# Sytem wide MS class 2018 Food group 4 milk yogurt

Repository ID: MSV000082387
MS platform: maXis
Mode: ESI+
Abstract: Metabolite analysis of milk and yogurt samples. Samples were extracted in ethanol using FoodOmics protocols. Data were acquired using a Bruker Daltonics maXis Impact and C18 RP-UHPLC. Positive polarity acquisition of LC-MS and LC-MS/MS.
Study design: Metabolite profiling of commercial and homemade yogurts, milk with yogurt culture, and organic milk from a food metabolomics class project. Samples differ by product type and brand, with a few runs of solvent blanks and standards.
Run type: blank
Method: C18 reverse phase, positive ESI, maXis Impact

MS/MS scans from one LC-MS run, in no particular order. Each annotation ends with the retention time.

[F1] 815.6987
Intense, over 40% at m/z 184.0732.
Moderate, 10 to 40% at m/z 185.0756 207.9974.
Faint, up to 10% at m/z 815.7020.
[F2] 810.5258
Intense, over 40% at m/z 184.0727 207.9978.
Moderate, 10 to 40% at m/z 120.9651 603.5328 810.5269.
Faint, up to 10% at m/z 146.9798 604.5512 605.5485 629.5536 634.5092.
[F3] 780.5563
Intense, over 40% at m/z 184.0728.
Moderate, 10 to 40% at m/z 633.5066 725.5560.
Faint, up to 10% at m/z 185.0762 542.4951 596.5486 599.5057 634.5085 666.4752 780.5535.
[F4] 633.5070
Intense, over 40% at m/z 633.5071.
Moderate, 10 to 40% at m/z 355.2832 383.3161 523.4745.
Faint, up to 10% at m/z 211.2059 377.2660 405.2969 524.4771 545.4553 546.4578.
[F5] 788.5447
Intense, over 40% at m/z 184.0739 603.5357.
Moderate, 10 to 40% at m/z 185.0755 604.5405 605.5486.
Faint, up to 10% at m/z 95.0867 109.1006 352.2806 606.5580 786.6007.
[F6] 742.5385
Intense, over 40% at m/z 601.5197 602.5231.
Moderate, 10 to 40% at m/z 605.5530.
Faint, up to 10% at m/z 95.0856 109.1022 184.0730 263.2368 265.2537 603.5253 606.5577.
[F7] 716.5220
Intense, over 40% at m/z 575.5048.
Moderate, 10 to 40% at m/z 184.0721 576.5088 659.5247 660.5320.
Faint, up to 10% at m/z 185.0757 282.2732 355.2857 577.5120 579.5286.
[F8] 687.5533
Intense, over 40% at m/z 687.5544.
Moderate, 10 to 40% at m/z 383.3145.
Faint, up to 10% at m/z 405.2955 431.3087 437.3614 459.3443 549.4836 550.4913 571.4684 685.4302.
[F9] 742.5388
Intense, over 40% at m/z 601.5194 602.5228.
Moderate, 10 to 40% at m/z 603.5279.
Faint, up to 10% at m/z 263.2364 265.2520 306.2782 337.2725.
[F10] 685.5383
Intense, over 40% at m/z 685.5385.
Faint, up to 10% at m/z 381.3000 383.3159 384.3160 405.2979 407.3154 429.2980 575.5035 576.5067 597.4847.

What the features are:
F1 (815.6987): Fragments are those of a sphingomyelin. Mass fits SM 42:1;O2, C47H95N2O6P, as [M+H]+. tR 8.9 min.
F2 (810.5258): The ion is C42H78NNaO10P+. This ion alone may not settle the call. tR 9.2 min.
Fragment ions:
- 207.9978 = C3H8NNaO6P+
- 604.5512 = C35H74NO6+
- 629.5536 = C41H73O4+
- 810.5269 = precursor
F3 (780.5563): Fragments are those of a phosphatidylcholine. Mass fits PC 36:5, C44H78NO8P, as [M+H]+. tR 9.6 min.
Fragment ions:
- 542.4951 = C36H64NO2+
- 780.5535 = precursor
F4 (633.5070): Ion C37H70NaO6+, likely [M+Na]+ of C37H70O6; structure open. tR 10.3 min.
Fragment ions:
- 211.2059 = C14H27O+
- 377.2660 = C21H38NaO4+
- 383.3161 = C23H43O4+
- 405.2969 = C23H42NaO4+
- 523.4745 = C33H63O4+
- 633.5071 = precursor
F5 (788.5447): Level 3: PS 36:2 | C42H78NO10P | [M+H]+. tR 8.3 min.
Fragment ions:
- 109.1006 = C8H13+
- 603.5357 = C39H71O4+
- 604.5405 = C35H75NO4P+
- 605.5486 = C39H73O4+
F6 (742.5385): The ion is C41H77NO8P+. Likely class: Glycerophospholipids. (p = 1.00). tR 10.4 min.
Fragment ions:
- 95.0856 = C7H11+
- 263.2368 = C18H31O+
- 265.2537 = C18H33O+
- 601.5197 = C39H69O4+
- 605.5530 = C39H73O4+
F7 (716.5220): The ion is C39H75NO8P+. (p = 1.00). tR 10.2 min.
Fragment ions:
- 355.2857 = C21H39O4+
- 575.5048 = C37H67O4+
- 660.5320 = C37H75NO6P+ (loss of C2O2)
F8 (687.5533): Ion C41H76NaO6+, likely [M+Na]+ of C41H76O6; structure open. tR 12.2 min.
Fragment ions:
- 459.3443 = C27H48NaO4+
- 549.4836 = C33H66NaO4+
- 571.4684 = C35H64NaO4+
- 687.5544 = precursor
F9 (742.5388): phosphatidylethanolamine; PE 36:3; C41H76NO8P; [M+H]+. Only the total of carbons and double bonds is known. tR 9.9 min.
Fragment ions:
- 263.2364 = C18H31O+
- 265.2520 = C18H33O+
- 306.2782 = C20H36NO+
- 337.2725 = C21H37O3+
- 601.5194 = C39H69O4+
F10 (685.5383): Ion C41H74NaO6+, likely [M+Na]+ of C41H74O6; structure open. (p = 0.97). tR 10.8 min.
Fragment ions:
- 381.3000 = C23H41O4+
- 383.3159 = C23H43O4+
- 405.2979 = C23H42NaO4+
- 407.3154 = C25H43O4+
- 429.2980 = C25H42NaO4+
- 597.4847 = C37H66NaO4+ (loss of C4H8O2)
- 685.5385 = precursor
